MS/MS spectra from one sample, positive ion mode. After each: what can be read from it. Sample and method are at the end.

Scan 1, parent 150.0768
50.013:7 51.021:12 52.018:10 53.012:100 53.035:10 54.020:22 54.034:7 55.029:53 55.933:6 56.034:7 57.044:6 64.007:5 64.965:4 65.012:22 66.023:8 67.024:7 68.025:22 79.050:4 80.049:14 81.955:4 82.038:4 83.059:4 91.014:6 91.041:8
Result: Ion C6H8N5+, likely [M+H]+ of C6H7N5; structure open. RT = 0.5 min.
Fragment ions: 83.059 C4H7N2+ (loss of C2HN3); 65.012 C3HN2+ (loss of C3H7N3); 57.044 C2H5N2+ (loss of C4H3N3); 55.029 C2H3N2+ (loss of C4H5N3); 54.034 C3H4N+ (loss of C3H4N4); 53.012 C2HN2+ (loss of C4H7N3); 52.018 C3H2N+ (loss of C3H6N4)

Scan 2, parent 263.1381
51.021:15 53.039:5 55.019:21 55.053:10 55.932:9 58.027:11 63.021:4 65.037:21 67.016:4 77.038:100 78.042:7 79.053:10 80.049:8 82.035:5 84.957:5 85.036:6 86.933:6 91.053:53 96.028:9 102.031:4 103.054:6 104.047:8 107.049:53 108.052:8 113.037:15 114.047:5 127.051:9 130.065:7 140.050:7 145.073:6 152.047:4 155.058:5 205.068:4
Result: Ion C14H19N2O3+, likely [M+H]+ of C14H18N2O3; structure open. RT = 1.1 min.
Fragment ions: 140.050 C10H6N+ (loss of C4H13NO3); 130.065 C9H8N+ (loss of C5H11NO3); 113.037 C9H5+ (loss of C5H14N2O3); 107.049 C7H7O+ (loss of C7H12N2O2); 103.054 C8H7+ (loss of C6H12N2O3); 91.053 C7H7+ (loss of C7H12N2O3); 80.049 C5H6N+ (loss of C9H13NO3); 79.053 C6H7+ (loss of C8H12N2O3); 77.038 C6H5+ (loss of C8H14N2O3); 65.037 C5H5+ (loss of C9H14N2O3); 63.021 C5H3+; 55.053 C4H7+; 55.019 C3H3O+; 53.039 C4H5+; 51.021 C4H3+

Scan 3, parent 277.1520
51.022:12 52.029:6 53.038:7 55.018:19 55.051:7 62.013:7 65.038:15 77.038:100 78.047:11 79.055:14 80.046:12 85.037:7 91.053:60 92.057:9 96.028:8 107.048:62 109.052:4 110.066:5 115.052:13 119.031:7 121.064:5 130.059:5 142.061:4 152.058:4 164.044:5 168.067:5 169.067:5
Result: Ion C15H21N2O3+, likely [M+H]+ of C15H20N2O3; structure open. RT = 1.1 min.
Possible structures for C15H20N2O3 [M+H]+ (probability): Cyclo(Tyr-Leu), CC(C)CC1NC(=O)C(Cc2ccc(O)cc2)NC1=O: 23%; something else: 77%
Fragment ions: 121.064 C8H9O+ (loss of C7H12N2O2); 107.048 C7H7O+ (loss of C8H14N2O2); 91.053 C7H7+ (loss of C8H14N2O3); 79.055 C6H7+ (loss of C9H14N2O3); 77.038 C6H5+; 65.038 C5H5+; 55.018 C3H3O+; 53.038 C4H5+; 51.022 C4H3+

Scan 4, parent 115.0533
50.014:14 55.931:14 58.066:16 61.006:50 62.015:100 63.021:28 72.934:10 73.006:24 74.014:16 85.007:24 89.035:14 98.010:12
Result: Ion formula probably C9H7+. Possibly formed in the source. RT = 1.1 min

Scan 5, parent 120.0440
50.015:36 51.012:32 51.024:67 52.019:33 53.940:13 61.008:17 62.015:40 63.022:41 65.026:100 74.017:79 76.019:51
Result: Ion C7H6NO+, likely [M+H]+ of C7H5NO; structure open. RT = 1.3 min.
Fragment ions: 63.022 C5H3+ (loss of C2H3NO); 52.019 C3H2N+ (loss of C4H4O); 51.024 C4H3+ (loss of C3H3NO)

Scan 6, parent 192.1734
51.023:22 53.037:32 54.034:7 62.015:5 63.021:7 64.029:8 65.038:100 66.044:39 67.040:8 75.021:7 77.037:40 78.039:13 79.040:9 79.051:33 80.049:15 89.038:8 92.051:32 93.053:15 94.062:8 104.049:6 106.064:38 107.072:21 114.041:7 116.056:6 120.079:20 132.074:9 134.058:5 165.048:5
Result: The ion is C13H22N+. Class: Pyridines and derivatives. RT = 1.6 min.
Fragment ions: 120.079 C8H10N+ (loss of C5H12); 106.064 C7H8N+ (loss of C6H14); 92.051 C6H6N+ (loss of C7H16); 89.038 C7H5+ (loss of C6H17N); 80.049 C5H6N+ (loss of C8H16); 77.037 C6H5+ (loss of C7H17N); 65.038 C5H5+ (loss of C8H17N); 63.021 C5H3+ (loss of C8H19N); 54.034 C3H4N+ (loss of C10H18); 53.037 C4H5+ (loss of C9H17N); 51.023 C4H3+ (loss of C9H19N)

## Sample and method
Sample origin: Antarctic bacteria
Acquired on: Agilent QTOF
Medium: M2
Treatment: lipopolysaccharide (LPS)
Dataset: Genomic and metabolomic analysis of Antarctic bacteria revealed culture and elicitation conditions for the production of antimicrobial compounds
Keywords: Metabolome, Antarctic, Bacteria
